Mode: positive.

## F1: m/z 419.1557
57.0337	11	C3H5O+
69.0334	17	C4H5O+
81.0334	14	C5H5O+
84.0806	20	C5H10N+
97.1010	11	C7H13+
99.0438	23	C5H7O2+
130.0860	17	C6H12NO2+
228.0649	28	C13H10NO3+
229.0701	13
243.0870	100	C12H11N4O2+
244.0921	13
279.1558	18
359.1330	16	C17H19N4O5+ loss of C2H4O2
377.1444	55	C17H21N4O6+ loss of C2H2O
383.1340	28	C19H19N4O5+ loss of 2 H2O
401.1432	97	C19H21N4O6+ loss of H2O
402.1465	15
419.1552	32	precursor
-> Likely formula C19H22N4O7 ([M+H]+, ion C19H23N4O7+). Class: Pteridines and derivatives. Retention time: 191 s.

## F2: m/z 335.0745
95.0852	6
113.0705	35
121.0645	4	C8H9O+
123.0800	16	C8H11O+
136.0614	13
141.0654	50
142.0858	6
148.0613	7
165.1269	21
204.1237	29
211.1076	5
264.1585	11
271.0591	47	C15H11O5+ loss of CH2O2 + H2O
272.0632	4
299.0538	100	C16H11O6+ loss of 2 H2O
300.0571	9
307.2005	12
317.0639	18	C16H13O7+ loss of H2O
-> Likely formula C16H14O8 ([M+H]+, ion C16H15O8+). Retention time: 192 s.

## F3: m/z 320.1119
161.0956	3
179.1063	7	C11H15O2+
206.0419	6
229.0851	5	C14H13O3+ loss of C2H5NO3
239.0696	4
241.0852	12	C15H13O3+ loss of CH5NO3
257.0801	4
259.0958	24	C15H15O4+ loss of CH3NO2
285.0749	100	C16H13O5+ loss of H2O + NH3
286.0783	11
303.0853	17	C16H15O6+ loss of NH3
-> Likely formula C16H14O6 ([M+NH4]+, ion C16H18NO6+). Retention time: 195 s.

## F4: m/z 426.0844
124.0390	20
203.0699	5	C12H11O3+
231.0646	12	C13H11O4+
259.0597	10	C14H11O5+
275.0361	5	C14H11O4S+
287.0544	54	C15H11O6+
288.0615	33	C15H12O6+•
289.0691	6	C15H13O6+
291.0314	38	C14H11O5S+
303.0311	11	C15H11O5S+
303.0854	9	C16H15O6+
319.0261	100	C15H11O6S+
320.0294	12
345.0416	25	C17H13O6S+ loss of CH7NO3
363.0522	12	C17H15O7S+ loss of CH5NO2
391.0468	7	C18H15O8S+ loss of H2O + NH3
408.1064	15
409.0580	18	C18H17O9S+ loss of NH3
-> Tentative composition C18H20NO9S+. This ion alone may not settle the call. Retention time: 208 s.

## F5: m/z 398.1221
121.0645	4
151.0386	16	C8H7O3+
197.0804	6	C10H13O4+
227.0696	8	C14H11O3+
260.0905	3
362.1012	24	C21H16NO5+ loss of 2 H2O
363.1040	3
365.0881	3
380.1117	100	C21H18NO6+ loss of H2O
381.1149	14
398.1222	42	precursor
-> Likely formula C21H19NO7 ([M+H]+, ion C21H20NO7+). Retention time: 210 s.

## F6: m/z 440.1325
139.0723	13
151.0723	6
168.0650	3
227.0696	13	C14H11O3+
255.0644	6	C15H11O4+
257.0800	6	C15H13O4+
285.0749	13	C16H13O5+
334.1061	12	C20H16NO4+
348.0851	6	C20H14NO5+ loss of C3H8O3
362.1008	7	C21H16NO5+ loss of C2H6O3
363.1076	3
407.0981	4
422.1223	100	C23H20NO7+ loss of H2O
423.1255	17
440.1324	39	precursor
-> Tentative composition C23H22NO8+. Retention time: 217 s.

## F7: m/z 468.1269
130.0495	13	C5H8NO3+
227.0695	23	C14H11O3+
255.0643	8	C15H11O4+
257.0800	11	C15H13O4+
275.0911	5	C15H15O5+
285.0744	4	C16H13O5+
334.1060	4	C20H16NO4+
362.1010	39	C21H16NO5+
363.1047	5
364.1168	4	C21H18NO5+
391.1032	4
406.1272	15	C23H20NO6+ loss of CH2O3
431.1205	6
432.1089	5
449.2195	5
450.1169	100	C24H20NO8+ loss of H2O
451.1205	14
468.1270	48	precursor
-> Likely formula C24H21NO9 ([M+H]+, ion C24H22NO9+). Retention time: 220 s.

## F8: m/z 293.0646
120.0804	3
161.0592	3	C10H9O2+
175.0748	13	C11H11O2+
177.0541	11	C10H9O3+
177.0903	6	C11H13O2+
189.0540	3	C11H9O3+
203.0697	40	C12H11O3+ loss of C2H2O4
204.0732	3
205.0853	22	C12H13O3+ loss of C2O4
207.0645	24	C11H11O4+ loss of C3H2O3
221.0801	14	C12H13O4+ loss of C2O3
231.0645	33	C13H11O4+ loss of CH2O3
232.0680	3
234.1118	2
247.0603	4	C13H11O5+ loss of CH2O2
249.0749	21	C13H13O5+ loss of CO2
257.0800	5
293.0646	100	precursor
-> Tentative composition C14H13O7+. Retention time: 221 s.

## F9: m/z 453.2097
86.0598	10	C4H8NO+
115.0863	11	C5H11N2O+
151.0723	11	C7H12NaO2+
213.0902	2	C14H13O2+
215.0696	5	C13H11O3+
227.0794	2	C11H12N2NaO2+
229.0853	7	C14H13O3+
239.0697	3	C15H11O3+
249.1230	3	C13H17N2O3+
257.0801	29	C15H13O4+
258.0837	3
275.0908	11	C15H15O5+
285.0747	3	C16H13O5+
293.1014	2
417.1879	10
435.1897	6
436.1417	4
453.2074	100	precursor
-> Likely formula C22H30N4O5 ([M+Na]+, ion C22H30N4NaO5+). Class: Carboxylic acids and derivatives. This ion alone may not settle the call. Retention time: 230 s.

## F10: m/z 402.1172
243.1351	4
261.1456	5
263.1610	6
273.0751	4	C15H13O5+
287.0907	14	C16H15O5+
297.0748	100	C17H13O5+
298.0782	12
-> The ion is C20H20NO8+. Retention time: 239 s.

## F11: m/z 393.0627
74.0962	4
243.0646	51	C14H11O4+
244.0680	5
271.0594	12	C15H11O5+
272.0673	80	C15H12O5+•
273.0728	12
275.0365	100	C14H11O4S+
276.0398	10
303.0312	46	C15H11O5S+ loss of C3H6O3
304.0363	8
305.0468	7	C15H13O5S+ loss of C3H4O3
347.0572	30	C17H15O6S+ loss of CH2O2
348.0607	3
393.0627	78	precursor
-> Likely formula C18H16O8S ([M+H]+, ion C18H17O8S+). Retention time: 242 s.

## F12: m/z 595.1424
191.0698	23	C11H11O3+
219.0647	26	C12H11O4+
321.0748	62	C19H13O5+
427.1165	28	C26H19O6+
451.1169	22	C28H19O6+
456.1201	57	C27H20O7+•
459.1429	22	C27H23O7+
469.1272	28	C28H21O7+
471.1009	41
472.1125	44	C27H20O8+•
479.1112	100	C29H19O7+
482.0981	92	C28H18O8+•
487.1376	38	C28H23O8+
489.1166	68	C27H21O9+
497.1217	50	C29H21O8+ loss of CH6O5
515.1324	72	C29H23O9+ loss of CH4O4
531.1279	21	C29H23O10+ loss of CH2O2 + H2O
559.1214	54	C30H23O11+ loss of 2 H2O
-> Likely formula C30H26O13 ([M+H]+, ion C30H27O13+). Retention time: 243 s.

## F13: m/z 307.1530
81.0697	100	C6H9+
95.0489	35	C6H7O+
95.0853	38	C7H11+
123.0437	78	C7H7O2+
153.0542	90	C8H9O3+
161.0593	47	C10H9O2+
173.0955	29	C12H13O+
183.1163	39	C14H15+
193.0855	87	C11H13O3+
201.0905	36	C13H13O2+
201.1269	39	C14H17O+
211.1113	47	C15H15O+ loss of C2H8O4
215.1060	29	C14H15O2+ loss of C3H8O3
229.1217	88	C15H17O2+ loss of C2H6O3
257.1164	54	C16H17O3+ loss of CH6O2
289.0637	30
289.1408	52
307.1497	43	precursor
-> C17H23O5+ fits the precursor and fragments; [M+H]+ of C17H22O5. Structure not assigned. Retention time: 251 s.

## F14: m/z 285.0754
199.0748	5	C13H11O2+ loss of C3H2O3
209.0591	8	C14H9O2+ loss of C2H4O3
227.0696	21	C14H11O3+ loss of C2H2O2
229.0853	13	C14H13O3+ loss of C2O2
239.0694	6	C15H11O3+ loss of CH2O2
242.0566	3
255.0645	6	C15H11O4+ loss of CH2O
256.1728	3
257.0801	100	C15H13O4+ loss of CO
258.0835	8
285.0748	41	precursor
-> The ion is C16H13O5+. Retention time: 255 s.

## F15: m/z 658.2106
217.0854	4	C13H13O3+
235.0958	4
243.0645	100	C14H11O4+
244.0680	6
261.0751	13	C14H13O5+
277.1063	3
303.0854	23	C16H15O6+
321.0953	5	C16H17O7+
-> The ion is C32H36NO14+. This ion alone may not settle the call. Retention time: 256 s.

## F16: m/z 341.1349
81.0698	1	C6H9+
95.0490	2	C6H7O+
107.0853	1	C8H11+
123.0438	2	C7H7O2+
145.1009	2	C11H13+
147.1164	2	C11H15+
157.0989	3
163.0361	12	C7H8NaO3+
168.1015	1
187.1476	2	C14H19+
201.0882	8	C11H14NaO2+
267.1702	2
295.1667	2
297.1459	1	C17H22NaO3+ loss of CO2
309.1837	1
313.1750	2
323.1618	1
341.1349	100	precursor
-> Likely formula C18H22O5 ([M+Na]+, ion C18H22NaO5+). Retention time: 260 s.

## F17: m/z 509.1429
151.0385	6	C8H7O3+
161.0593	10	C10H9O2+
191.0698	8	C11H11O3+
217.0490	100	C12H9O4+
233.0802	54	C13H13O4+
243.0641	8	C14H11O4+
255.0645	17	C15H11O4+
257.0802	22	C15H13O4+
272.0667	9
273.0736	11
283.0591	8	C16H11O5+
344.0577	10
431.2025	7
453.0134	6
465.1542	24	C26H25O8+ loss of CO2
473.1210	23	C27H21O8+ loss of 2 H2O
491.1310	25	C27H23O9+ loss of H2O
491.2217	12
-> Tentative composition C27H25O10+. Retention time: 269 s.

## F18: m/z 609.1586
191.0698	48	C11H11O3+
203.0698	48	C12H11O3+
219.0646	80	C12H11O4+
221.0437	67	C11H9O5+
247.0595	56	C13H11O5+
321.0747	65	C19H13O5+
327.0852	59	C18H15O6+
339.0851	54	C19H15O6+
456.1198	53	C27H20O7+•
471.1011	45
472.1126	45	C27H20O8+•
479.1110	100	C29H19O7+
482.0979	85	C28H18O8+•
487.1373	47	C28H23O8+
489.1164	81	C27H21O9+
497.1215	51	C29H21O8+
515.1322	83	C29H23O9+ loss of C2H6O4
559.1215	76	C30H23O11+ loss of CH6O2
-> Tentative composition C31H29O13+. Retention time: 273 s.

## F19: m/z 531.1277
85.0645	4	C5H9O+
123.0801	4	C8H11O+
243.0647	5	C14H11O4+
257.0806	5	C15H13O4+
258.0882	7
408.2602	5
409.2721	21
439.1216	5
453.0943	4	C27H17O7+ loss of C2H6O3
467.1122	19	C28H19O7+ loss of CH2O2 + H2O
471.1060	9	C27H19O8+ loss of C2H4O2
481.0902	4
485.1243	9
495.1062	17	C29H19O8+ loss of 2 H2O
498.0928	6
513.1169	100	C29H21O9+ loss of H2O
514.1208	16
531.1283	77	precursor
-> Likely formula C29H22O10 ([M+H]+, ion C29H23O10+). Retention time: 300 s.

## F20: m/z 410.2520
69.0698	30	C5H9+
81.0697	39	C6H9+
93.0697	21	C7H9+
95.0853	38	C7H11+
97.0646	25	C6H9O+
107.0853	31	C8H11+
109.1010	63	C8H13+
119.0853	24	C9H11+
121.1009	25
123.0438	34	C7H7O2+
133.1009	26	C10H13+
135.1166	31	C10H15+
145.1008	21	C11H13+
147.1166	22	C11H15+
167.0335	31	C8H7O4+
219.1010	23	C13H15O3+
305.0108	22
357.2053	100	C22H29O4+ loss of 2 H2O + NH3
-> Likely formula C22H32O6 ([M+NH4]+, ion C22H36NO6+). Class: Prenol lipids. Retention time: 304 s.

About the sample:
Organism or sample type: Alternaria
Mass spectrometer: Q Exactive
Extract: ethyl acetate
Time: 3 weeks
Method: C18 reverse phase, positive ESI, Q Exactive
Material: fungal culture extract
Title: Chemical and Genetic Fungal Diversity
MassIVE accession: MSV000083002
